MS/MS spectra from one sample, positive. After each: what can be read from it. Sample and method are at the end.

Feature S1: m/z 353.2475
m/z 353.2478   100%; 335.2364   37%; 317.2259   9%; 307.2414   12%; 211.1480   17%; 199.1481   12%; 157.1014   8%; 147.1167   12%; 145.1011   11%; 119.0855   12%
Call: Ion formula C24H33O2+; adduct and structure open. RT 5.5 min.
Annotated peaks: 353.2478: C24H33O2+ (precursor) | 335.2364: C24H31O+ loss of H2O | 317.2259: C24H29+ loss of 2 H2O | 307.2414: C23H31+ loss of CH2O2 | 211.1480: C16H19+ | 199.1481: C15H19+ | 157.1014: C12H13+ | 147.1167: C11H15+ | 145.1011: C11H13+ | 119.0855: C9H11+

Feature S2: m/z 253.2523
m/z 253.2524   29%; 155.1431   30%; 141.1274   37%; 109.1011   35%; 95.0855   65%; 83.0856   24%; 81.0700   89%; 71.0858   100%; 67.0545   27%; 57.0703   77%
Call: Ion formula C17H33O+; adduct and structure open. RT 6.0 min.
Annotated peaks: 253.2524: C17H33O+ (precursor) | 155.1431: C10H19O+ loss of C7H14 | 141.1274: C9H17O+ | 109.1011: C8H13+ | 95.0855: C7H11+ | 83.0856: C6H11+ | 81.0700: C6H9+ | 71.0858: C5H11+ | 67.0545: C5H7+ | 57.0703: C4H9+

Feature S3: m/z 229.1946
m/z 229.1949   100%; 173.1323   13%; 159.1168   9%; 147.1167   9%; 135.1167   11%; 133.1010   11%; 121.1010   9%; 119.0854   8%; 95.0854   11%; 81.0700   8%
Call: Ion formula C17H25+; adduct and structure open. RT 5.8 min.
Annotated peaks: 229.1949: C17H25+ (precursor) | 173.1323: C13H17+ loss of C4H8 | 159.1168: C12H15+ loss of C5H10 | 147.1167: C11H15+ loss of C6H10 | 135.1167: C10H15+ loss of C7H10 | 133.1010: C10H13+ loss of C7H12 | 121.1010: C9H13+ | 119.0854: C9H11+ | 95.0854: C7H11+ | 81.0700: C6H9+

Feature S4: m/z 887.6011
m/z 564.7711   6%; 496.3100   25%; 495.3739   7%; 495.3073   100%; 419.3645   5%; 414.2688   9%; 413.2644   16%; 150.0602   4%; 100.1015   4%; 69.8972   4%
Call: Unassigned. RT 5.8 min.

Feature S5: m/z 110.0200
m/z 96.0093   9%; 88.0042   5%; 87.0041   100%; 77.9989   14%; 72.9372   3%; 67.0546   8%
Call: No annotation. RT 5.9 min.

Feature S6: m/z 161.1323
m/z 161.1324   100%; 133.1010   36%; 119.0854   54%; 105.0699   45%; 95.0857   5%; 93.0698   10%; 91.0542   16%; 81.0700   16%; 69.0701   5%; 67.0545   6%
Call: Ion formula C12H17+; adduct and structure open. May be an in-source fragment. RT 5.8 min.
Annotated peaks: 161.1324: C12H17+ (precursor) | 133.1010: C10H13+ loss of C2H4 | 119.0854: C9H11+ loss of C3H6 | 105.0699: C8H9+ loss of C4H8 | 95.0857: C7H11+ loss of C5H6 | 93.0698: C7H9+ loss of C5H8 | 91.0542: C7H7+ loss of C5H10 | 81.0700: C6H9+ loss of C6H8 | 69.0701: C5H9+ loss of C7H8 | 67.0545: C5H7+ loss of C7H10

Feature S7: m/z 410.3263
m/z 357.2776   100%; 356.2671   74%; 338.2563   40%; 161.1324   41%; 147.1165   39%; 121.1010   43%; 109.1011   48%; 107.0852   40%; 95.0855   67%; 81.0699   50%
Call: Ion formula C24H44NO4+; adduct and structure open. RT 5.8 min.
Annotated peaks: 357.2776: C24H37O2+ loss of 2 H2O + NH3 | 161.1324: C12H17+ | 147.1165: C11H15+ | 121.1010: C9H13+ | 109.1011: C8H13+ | 107.0852: C8H11+ | 95.0855: C7H11+ | 81.0699: C6H9+

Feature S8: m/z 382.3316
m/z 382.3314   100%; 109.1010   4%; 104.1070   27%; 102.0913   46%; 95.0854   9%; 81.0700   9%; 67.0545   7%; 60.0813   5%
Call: Ion formula C23H44NO3+; adduct and structure open. RT 5.5 min.
Annotated peaks: 382.3314: C23H44NO3+ (precursor) | 109.1010: C8H13+ | 104.1070: C5H14NO+ | 102.0913: C5H12NO+ | 95.0854: C7H11+ | 81.0700: C6H9+ | 67.0545: C5H7+ | 60.0813: C3H10N+

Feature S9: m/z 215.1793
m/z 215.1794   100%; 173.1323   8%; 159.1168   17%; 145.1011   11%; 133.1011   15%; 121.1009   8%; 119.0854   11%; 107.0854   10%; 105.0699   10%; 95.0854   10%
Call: Ion formula C16H23+; adduct and structure open. RT 5.7 min.
Annotated peaks: 215.1794: C16H23+ (precursor) | 173.1323: C13H17+ loss of C3H6 | 159.1168: C12H15+ loss of C4H8 | 145.1011: C11H13+ loss of C5H10 | 133.1011: C10H13+ loss of C6H10 | 121.1009: C9H13+ loss of C7H10 | 119.0854: C9H11+ loss of C7H12 | 107.0854: C8H11+ | 105.0699: C8H9+ | 95.0854: C7H11+

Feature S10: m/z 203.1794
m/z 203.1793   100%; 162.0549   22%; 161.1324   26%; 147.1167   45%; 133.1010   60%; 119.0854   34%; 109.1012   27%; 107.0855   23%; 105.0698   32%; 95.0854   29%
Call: Ion formula C15H23+; adduct and structure open. RT 5.6 min.
Annotated peaks: 203.1793: C15H23+ (precursor) | 161.1324: C12H17+ loss of C3H6 | 147.1167: C11H15+ loss of C4H8 | 133.1010: C10H13+ loss of C5H10 | 119.0854: C9H11+ loss of C6H12 | 109.1012: C8H13+ loss of C7H10 | 107.0855: C8H11+ loss of C7H12 | 105.0698: C8H9+ loss of C7H14 | 95.0854: C7H11+

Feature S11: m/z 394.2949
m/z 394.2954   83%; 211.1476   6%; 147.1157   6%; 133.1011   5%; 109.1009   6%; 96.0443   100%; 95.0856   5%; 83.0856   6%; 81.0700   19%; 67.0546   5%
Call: Best ion formula, uncertain: C23H40NO4+. RT 5.7 min.
Annotated peaks: 394.2954: C23H40NO4+ (precursor) | 211.1476: C16H19+ | 133.1011: C10H13+ | 109.1009: C8H13+ | 96.0443: C5H6NO+ | 95.0856: C7H11+ | 83.0856: C6H11+ | 81.0700: C6H9+ | 67.0546: C5H7+

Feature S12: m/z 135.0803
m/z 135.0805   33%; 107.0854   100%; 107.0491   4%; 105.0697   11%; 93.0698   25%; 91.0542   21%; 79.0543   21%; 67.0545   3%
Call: Ion formula C9H11O+; adduct and structure open. RT 5.7 min.
Annotated peaks: 135.0805: C9H11O+ (precursor) | 107.0854: C8H11+ loss of CO | 105.0697: C8H9+ loss of CH2O | 93.0698: C7H9+ loss of C2H2O | 91.0542: C7H7+ loss of C2H4O | 79.0543: C6H7+ loss of C3H4O

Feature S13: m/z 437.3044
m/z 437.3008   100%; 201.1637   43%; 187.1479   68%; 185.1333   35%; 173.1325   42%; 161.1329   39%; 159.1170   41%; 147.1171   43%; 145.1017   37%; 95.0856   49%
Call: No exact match. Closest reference: enoxolone, CC1(C(=O)O)CCC2(C)CCC3(C)C(=CC(=O)C4C5(C)CCC(O)C(C)(C)C5CCC43C)C2C1 ([M+H-H2O]+ 453.3363), shifted by -16.0313 (-CH4). Ion formula C29H41O3+. The link is tentative. RT 5.5 min.
Annotated peaks: 437.3008: C29H41O3+ (precursor) | 201.1637: C15H21+ | 187.1479: C14H19+ | 173.1325: C13H17+ | 161.1329: C12H17+ | 159.1170: C12H15+ | 147.1171: C11H15+ | 145.1017: C11H13+ | 95.0856: C7H11+

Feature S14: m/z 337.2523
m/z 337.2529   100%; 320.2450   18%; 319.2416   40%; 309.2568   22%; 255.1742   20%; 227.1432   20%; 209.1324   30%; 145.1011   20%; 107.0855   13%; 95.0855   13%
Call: Ion formula C24H33O+; adduct and structure open. RT 5.4 min.
Annotated peaks: 337.2529: C24H33O+ (precursor) | 319.2416: C24H31+ loss of H2O | 309.2568: C23H33+ loss of CO | 255.1742: C18H23O+ loss of C6H10 | 227.1432: C16H19O+ | 209.1324: C16H17+ | 145.1011: C11H13+ | 107.0855: C8H11+ | 95.0855: C7H11+

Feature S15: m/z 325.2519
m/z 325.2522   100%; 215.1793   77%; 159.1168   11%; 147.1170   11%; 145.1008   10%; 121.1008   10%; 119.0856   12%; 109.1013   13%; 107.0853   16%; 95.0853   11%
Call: Ion formula C23H33O+; adduct and structure open. RT 5.4 min.
Annotated peaks: 325.2522: C23H33O+ (precursor) | 215.1793: C16H23+ | 159.1168: C12H15+ | 147.1170: C11H15+ | 145.1008: C11H13+ | 121.1008: C9H13+ | 119.0856: C9H11+ | 109.1013: C8H13+ | 107.0853: C8H11+ | 95.0853: C7H11+

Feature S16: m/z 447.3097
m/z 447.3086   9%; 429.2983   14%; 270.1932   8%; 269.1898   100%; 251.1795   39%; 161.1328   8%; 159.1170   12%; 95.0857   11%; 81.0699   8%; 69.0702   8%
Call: Ion formula C27H43O5+; adduct and structure open. RT 5.7 min.
Annotated peaks: 447.3086: C27H43O5+ (precursor) | 429.2983: C27H41O4+ loss of H2O | 269.1898: C19H25O+ | 161.1328: C12H17+ | 159.1170: C12H15+ | 95.0857: C7H11+ | 81.0699: C6H9+ | 69.0702: C5H9+

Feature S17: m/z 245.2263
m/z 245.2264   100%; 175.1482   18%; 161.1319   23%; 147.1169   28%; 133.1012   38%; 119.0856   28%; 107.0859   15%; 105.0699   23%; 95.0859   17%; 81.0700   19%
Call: Ion formula C18H29+; adduct and structure open. RT 6.0 min.
Annotated peaks: 245.2264: C18H29+ (precursor) | 175.1482: C13H19+ loss of C5H10 | 161.1319: C12H17+ loss of C6H12 | 147.1169: C11H15+ loss of C7H14 | 133.1012: C10H13+ | 119.0856: C9H11+ | 107.0859: C8H11+ | 105.0699: C8H9+ | 95.0859: C7H11+ | 81.0700: C6H9+

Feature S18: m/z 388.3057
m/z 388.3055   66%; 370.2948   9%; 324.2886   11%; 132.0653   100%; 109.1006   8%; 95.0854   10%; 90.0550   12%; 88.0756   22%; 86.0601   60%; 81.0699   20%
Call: C21H42NO5+; most likely C21H41NO5 as [M+H]+. No structure assigned. RT 5.6 min.
Annotated peaks: 388.3055: C21H42NO5+ (precursor) | 370.2948: C21H40NO4+ loss of H2O | 324.2886: C20H38NO2+ loss of CH2O2 + H2O | 132.0653: C5H10NO3+ | 109.1006: C8H13+ | 95.0854: C7H11+ | 90.0550: C3H8NO2+ | 88.0756: C4H10NO+ | 86.0601: C4H8NO+ | 81.0699: C6H9+

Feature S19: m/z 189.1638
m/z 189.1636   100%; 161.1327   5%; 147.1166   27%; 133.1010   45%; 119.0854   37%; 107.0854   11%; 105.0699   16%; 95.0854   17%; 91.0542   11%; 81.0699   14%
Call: Ion formula C14H21+; adduct and structure open. RT 6.0 min.
Annotated peaks: 189.1636: C14H21+ (precursor) | 161.1327: C12H17+ loss of C2H4 | 147.1166: C11H15+ loss of C3H6 | 133.1010: C10H13+ loss of C4H8 | 119.0854: C9H11+ loss of C5H10 | 107.0854: C8H11+ loss of C6H10 | 105.0699: C8H9+ loss of C6H12 | 95.0854: C7H11+ loss of C7H10 | 91.0542: C7H7+ loss of C7H14 | 81.0699: C6H9+

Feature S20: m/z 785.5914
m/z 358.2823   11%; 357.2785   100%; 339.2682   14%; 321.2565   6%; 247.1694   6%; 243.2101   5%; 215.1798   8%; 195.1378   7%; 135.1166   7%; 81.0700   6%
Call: Ion formula C48H81O8+; adduct and structure open. RT 5.8 min.
Annotated peaks: 357.2785: C24H37O2+ | 339.2682: C24H35O+ | 321.2565: C24H33+ | 247.1694: C16H23O2+ | 243.2101: C18H27+ | 215.1798: C16H23+ | 195.1378: C12H19O2+ | 135.1166: C10H15+ | 81.0700: C6H9+
Structure candidates for C24H40O4 [2M+H]+, most likely first: 30% Deoxycholic acid, CC(CCC(=O)O)C1CCC2C3CCC4CC(O)CCC4(C)C3CC(O)C12C | 13% ChenoDeoxyCholic acid, CC(CCC(=O)O)C1CCC2C3C(O)CC4CC(O)CCC4(C)C3CCC12C | 5% Hyodeoxycholic acid, CC(CCC(=O)O)C1CCC2C3CC(O)C4CC(O)CCC4(C)C3CCC12C | 4% CC(CCC(=O)O)C1CCC2C3CCC4CC(O)CCC4(C)C3C(O)CC12C | 3% 1beta,3alpha-Dihydroxy-5beta-cholan-24-oic Acid, CC(CCC(=O)O)C1CCC2C3CCC4CC(O)CC(O)C4(C)C3CCC12C | 45% not listed

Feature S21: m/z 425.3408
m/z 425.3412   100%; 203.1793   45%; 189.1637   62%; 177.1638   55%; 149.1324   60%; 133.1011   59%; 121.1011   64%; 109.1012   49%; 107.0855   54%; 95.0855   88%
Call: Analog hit: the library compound | CC(=CCCC(C)C1CCC2(C)C3=CCC4C(C)(C)C(=O)CCC4(C)C3CCC12C)C(=O)O | [M+H]+ | delta -30.0106 | -CH2O. That gives C29H44O2 ([M+H]+). RT 5.8 min.
Annotated peaks: 425.3412: C29H45O2+ (precursor) | 203.1793: C15H23+ | 189.1637: C14H21+ | 177.1638: C13H21+ | 149.1324: C11H17+ | 133.1011: C10H13+ | 121.1011: C9H13+ | 109.1012: C8H13+ | 107.0855: C8H11+ | 95.0855: C7H11+

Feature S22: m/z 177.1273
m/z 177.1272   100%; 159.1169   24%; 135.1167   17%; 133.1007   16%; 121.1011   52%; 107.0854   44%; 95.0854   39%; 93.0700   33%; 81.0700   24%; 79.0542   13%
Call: Ion formula C12H17O+; adduct and structure open. RT 5.6 min.
Annotated peaks: 177.1272: C12H17O+ (precursor) | 159.1169: C12H15+ loss of H2O | 135.1167: C10H15+ loss of C2H2O | 133.1007: C10H13+ loss of C2H4O | 121.1011: C9H13+ loss of C3H4O | 107.0854: C8H11+ loss of C4H6O | 95.0854: C7H11+ loss of C5H6O | 93.0700: C7H9+ loss of C5H8O | 81.0700: C6H9+ loss of C6H8O | 79.0542: C6H7+ loss of C6H10O

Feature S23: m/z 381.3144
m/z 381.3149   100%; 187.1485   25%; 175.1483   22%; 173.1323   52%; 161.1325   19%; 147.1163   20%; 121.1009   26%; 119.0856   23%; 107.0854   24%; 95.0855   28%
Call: Ion formula C27H41O+; adduct and structure open. RT 5.8 min.
Annotated peaks: 381.3149: C27H41O+ (precursor) | 187.1485: C14H19+ | 175.1483: C13H19+ | 173.1323: C13H17+ | 161.1325: C12H17+ | 147.1163: C11H15+ | 121.1009: C9H13+ | 119.0856: C9H11+ | 107.0854: C8H11+ | 95.0855: C7H11+

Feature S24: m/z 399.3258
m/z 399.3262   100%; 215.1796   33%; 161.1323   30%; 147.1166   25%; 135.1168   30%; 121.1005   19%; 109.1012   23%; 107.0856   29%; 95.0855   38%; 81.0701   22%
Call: Ion formula C27H43O2+; adduct and structure open. RT 5.6 min.
Annotated peaks: 399.3262: C27H43O2+ (precursor) | 215.1796: C16H23+ | 161.1323: C12H17+ | 147.1166: C11H15+ | 135.1168: C10H15+ | 121.1005: C9H13+ | 109.1012: C8H13+ | 107.0856: C8H11+ | 95.0855: C7H11+ | 81.0701: C6H9+

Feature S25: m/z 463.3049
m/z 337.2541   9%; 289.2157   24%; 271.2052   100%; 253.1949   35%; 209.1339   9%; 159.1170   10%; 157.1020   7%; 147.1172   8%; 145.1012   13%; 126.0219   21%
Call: C27H43O6+; most likely C27H42O6 as [M+H]+. No structure assigned. RT 5.7 min.
Annotated peaks: 289.2157: C19H29O2+ | 271.2052: C19H27O+ | 253.1949: C19H25+ | 159.1170: C12H15+ | 157.1020: C12H13+ | 147.1172: C11H15+ | 145.1012: C11H13+

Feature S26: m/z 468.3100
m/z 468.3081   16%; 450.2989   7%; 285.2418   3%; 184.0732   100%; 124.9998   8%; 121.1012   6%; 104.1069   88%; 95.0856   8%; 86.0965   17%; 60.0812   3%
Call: LPC 14:0, C22H47NO7P, [M]+ (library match). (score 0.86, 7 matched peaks). RT 5.7 min.
Annotated peaks: 468.3081: C22H47NO7P+ (precursor) | 450.2989: C22H45NO6P+ loss of H2O | 285.2418: C17H33O3+ | 184.0732: C5H15NO4P+ | 124.9998: C2H6O4P+ | 104.1069: C5H14NO+ | 86.0965: C5H12N+ | 60.0812: C3H10N+

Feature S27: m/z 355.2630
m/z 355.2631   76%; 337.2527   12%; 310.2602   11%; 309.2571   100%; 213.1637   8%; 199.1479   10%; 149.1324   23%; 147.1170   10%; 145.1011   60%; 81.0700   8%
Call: Ion formula C24H35O2+; adduct and structure open. RT 5.5 min.
Annotated peaks: 355.2631: C24H35O2+ (precursor) | 337.2527: C24H33O+ loss of H2O | 309.2571: C23H33+ loss of CH2O2 | 213.1637: C16H21+ | 199.1479: C15H19+ | 149.1324: C11H17+ | 147.1170: C11H15+ | 145.1011: C11H13+ | 81.0700: C6H9+

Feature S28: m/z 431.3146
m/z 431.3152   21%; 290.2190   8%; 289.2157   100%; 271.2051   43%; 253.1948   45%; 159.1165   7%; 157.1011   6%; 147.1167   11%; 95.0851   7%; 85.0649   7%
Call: C27H43O4+; most likely C27H42O4 as [M+H]+. No structure assigned. RT 5.8 min.
Annotated peaks: 431.3152: C27H43O4+ (precursor) | 289.2157: C19H29O2+ | 271.2051: C19H27O+ | 253.1948: C19H25+ | 159.1165: C12H15+ | 157.1011: C12H13+ | 147.1167: C11H15+ | 95.0851: C7H11+ | 85.0649: C5H9O+
Structure candidates for C27H42O4 [M+H]+, most likely first: 13% 1beta-Hydroxycrabbogenin, C=C1CCC2(OC1)OC1CC3C4CCC5CC(O)CC(O)C5(C)C4CCC3(C)C1C2C | 87% not listed

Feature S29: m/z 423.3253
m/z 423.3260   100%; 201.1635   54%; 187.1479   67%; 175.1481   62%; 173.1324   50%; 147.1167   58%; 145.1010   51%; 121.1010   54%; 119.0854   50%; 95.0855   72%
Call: Ion formula C29H43O2+; adduct and structure open. RT 5.8 min.
Annotated peaks: 423.3260: C29H43O2+ (precursor) | 201.1635: C15H21+ | 187.1479: C14H19+ | 175.1481: C13H19+ | 173.1324: C13H17+ | 147.1167: C11H15+ | 145.1010: C11H13+ | 121.1010: C9H13+ | 119.0854: C9H11+ | 95.0855: C7H11+

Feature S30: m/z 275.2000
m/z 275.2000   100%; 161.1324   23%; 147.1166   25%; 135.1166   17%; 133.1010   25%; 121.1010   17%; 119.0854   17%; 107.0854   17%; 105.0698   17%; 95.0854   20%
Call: Ion formula C18H27O2+; adduct and structure open. RT 5.8 min.
Annotated peaks: 275.2000: C18H27O2+ (precursor) | 161.1324: C12H17+ | 147.1166: C11H15+ | 135.1166: C10H15+ | 133.1010: C10H13+ | 121.1010: C9H13+ | 119.0854: C9H11+ | 107.0854: C8H11+ | 105.0698: C8H9+ | 95.0854: C7H11+

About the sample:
Sample origin: Mus musculus
Mass spectrometer: Q Exactive
Preparation in this study: Stool extracted with methanol-water (1:1); LC-MS/MS on Q Exactive, C18 reverse phase column, positive mode, sulfa drug internal standards.
Run details: time: pre sleep deprivation; strain: C57BL/6N; method: C18 reverse phase, positive mode, Q Exactive; treatment: BBS (control); sleep: ad libitum; material: stool; extract: methanol-water (1:1); latitude and longitude as deposited: 42.06 N, 87.67 W
Study: ONR Primary - Stool
